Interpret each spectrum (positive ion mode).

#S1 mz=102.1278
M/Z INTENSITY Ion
56.0501 2
57.0345 1
58.0659 5 C3H8N+ (C3H8 lost)
60.0451 1
72.0817 2 C4H10N+ (C2H6 lost)
74.0970 16 C4H12N+ (C2H4 lost)
84.0453 1
85.0288 4
102.1285 100 C6H16N+ (precursor)
Best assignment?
Likely formula C6H15N ([M+H]+, ion C6H16N+). Class: Organonitrogen compounds. Confidence 0.97. RT = 1.7 min CE 30.
Structure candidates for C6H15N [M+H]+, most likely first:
- Triethylamine, CCN(CC)CC (52%)
- hexylamine, CCCCCCN (5%)
- not listed (43%)

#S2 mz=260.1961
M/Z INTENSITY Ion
84.0811 100 C5H10N+ (C7H16N2O3 lost)
85.0846 2
86.0969 3 C5H12N+ (C7H14N2O3 lost)
101.1073 8 C5H13N2+ (C7H13NO3 lost)
129.1021 29 C6H13N2O+ (C6H13NO2 lost)
130.0859 3 C6H12NO2+ (C6H14N2O lost)
147.1124 22 C6H15N2O2+ (C6H11NO lost)
197.1640 3
243.1695 24
260.1951 22 C12H26N3O3+ (precursor)
What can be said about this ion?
C12H25N3O3, seen as [M+H]+. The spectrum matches H-Lys-Leu-OH, CC(C)CC(NC(=O)C(N)CCCCN)C(=O)O (MSI level 2). Could also be Lysyl-Isoleucine (CCC(C)C(NC(=O)C(N)CCCCN)C(=O)O). RT = 2.1 min CE 30.

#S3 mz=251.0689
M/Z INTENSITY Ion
76.0224 11 C2H6NS+ (C6H9NO5 lost)
84.0454 40 C4H6NO+ (C4H9NO4S lost)
98.9843 14
122.0276 100 C3H8NO2S+ (C5H7NO3 lost)
130.0507 65 C5H8NO3+ (C3H7NO2S lost)
134.0599 21
142.0322 9 C6H8NOS+ (C2H7NO4 lost)
177.9931 8
186.0226 62
187.0257 8
188.0385 26 C7H10NO3S+ (CH5NO2 lost)
204.0318 21
232.0372 29
234.0440 22 C8H12NO5S+ (NH3 lost)
Which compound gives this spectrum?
Tentative: gamma-Glutamylcysteine (C8H14N2O5S, [M+H]+), NC(CCC(=O)NC(CS)C(=O)O)C(=O)O, or a close isomer. Class: Organic acids and derivatives / Carboxylic acids and derivatives. RT = 1.7 min CE 30.

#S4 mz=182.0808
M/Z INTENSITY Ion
105.9348 3
119.0493 10 C8H7O+ (CH5NO2 lost)
123.0439 25 C7H7O2+ (C2H5NO lost)
136.0758 100 C8H10NO+ (CH2O2 lost)
137.0795 4
147.0447 17 C9H7O2+ (H2O + NH3 lost)
149.9608 4
165.0543 65 C9H9O3+ (NH3 lost)
166.0583 3
182.0819 8 C9H12NO3+ (precursor)
Identity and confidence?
C9H11NO3, seen as [M+H]+. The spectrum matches Tyrosine, NC(Cc1ccc(O)cc1)C(=O)O (MSI level 2). RT = 2.1 min CE 30.

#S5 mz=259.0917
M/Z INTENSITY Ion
84.0454 100 C4H6NO+ (C6H9NO5 lost)
86.0969 12 C5H12N+ (C5H3NO6 lost)
102.0551 5 C4H8NO2+ (C6H7NO4 lost)
104.1077 10
116.0711 16 C5H10NO2+ (C5H5NO4 lost)
129.0661 4 C5H9N2O2+ (C5H6O4 lost)
130.0494 54 C5H8NO3+ (C5H7NO3 lost)
147.0770 10 C5H11N2O3+ (C5H4O3 lost)
148.0596 31
167.0821 6 C8H11N2O2+ (C2H4O4 lost)
176.0381 22
195.0754 5
213.0878 4
241.0833 12 C10H13N2O5+ (H2O lost)
Identity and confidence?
The ion is C10H15N2O6+. Class: Carboxylic acids and derivatives. Confidence 1.00. RT = 2.3 min CE 30.

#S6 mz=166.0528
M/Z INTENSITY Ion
56.0505 19 C3H6N+ (C2H6O3S lost)
74.0244 100 C2H4NO2+ (C3H8OS lost)
75.0269 25
102.0550 17 C4H8NO2+ (piece *CCC(N)C(=O)O)
149.0264 18 C5H9O3S+ (NH3 lost)
166.0523 25 C5H12NO3S+ (precursor)
What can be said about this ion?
C5H11NO3S, seen as [M+H]+. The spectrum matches Methionine sulfoxide, CS(=O)CCC(N)C(=O)O (MSI level 2). RT = 1.7 min CE 30.

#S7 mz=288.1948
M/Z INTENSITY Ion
70.0656 14
95.0501 7 C6H7O+ (C12H19NO lost)
100.0759 13
107.0501 16 C7H7O+ (C11H19NO lost)
119.0864 100 C9H11+ (C9H15NO2 lost)
120.0886 4
135.0799 28 C9H11O+ (C9H15NO lost)
140.1440 4
158.0134 4
171.1492 15
172.1538 5
174.0134 4
202.0644 4
254.8879 4
Annotation?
Likely formula C18H22O2 ([M+NH4]+, ion C18H26NO2+). Confidence 0.98. RT = 1.8 min CE 30.

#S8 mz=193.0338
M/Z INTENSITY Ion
68.9975 2 C3HO2+ (C3H8O5 lost)
84.9605 3
111.0075 5 C5H3O3+ (CH6O4 lost)
115.0026 3 C4H3O4+ (C2H6O3 lost)
129.0188 100 C5H5O4+ (CH2O2 + H2O lost)
130.0212 2
139.0022 46
146.0270 4
147.0295 9 C5H7O5+ (CH2O2 lost)
157.0140 30 C6H5O5+ (2 H2O lost)
165.0081 4
174.9995 3
Annotation?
Level 2: Citric acid | C6H8O7 | [M+H]+ | O=C(O)CC(O)(CC(=O)O)C(=O)O. (Carboxylic acids and derivatives). RT = 1.8 min CE 30.

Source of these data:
Source: Homo sapiens
Instrument: Agilent 6545 QTOF
Genotype: control (empty vector)
Strain: MDA-MB-231
Extract: 80% methanol
Material: breast cancer cells
Sample: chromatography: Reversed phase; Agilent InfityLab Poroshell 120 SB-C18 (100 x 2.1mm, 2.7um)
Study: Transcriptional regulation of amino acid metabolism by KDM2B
